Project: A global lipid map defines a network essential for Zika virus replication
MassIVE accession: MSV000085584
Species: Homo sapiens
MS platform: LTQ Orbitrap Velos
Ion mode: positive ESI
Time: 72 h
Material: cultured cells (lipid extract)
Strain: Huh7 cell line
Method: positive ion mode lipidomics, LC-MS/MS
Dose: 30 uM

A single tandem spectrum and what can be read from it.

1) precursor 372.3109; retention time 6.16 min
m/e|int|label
144.1024|12|C7H14NO2+
186.0585|13|
211.2060|24|C14H27O+
313.2382|156|C18H33O4+ (loss of C3H9N)
354.3382|35|
372.3129|1000|C21H42NO4+ precursor
-> Ion formula C21H42NO4+; adduct and structure open.
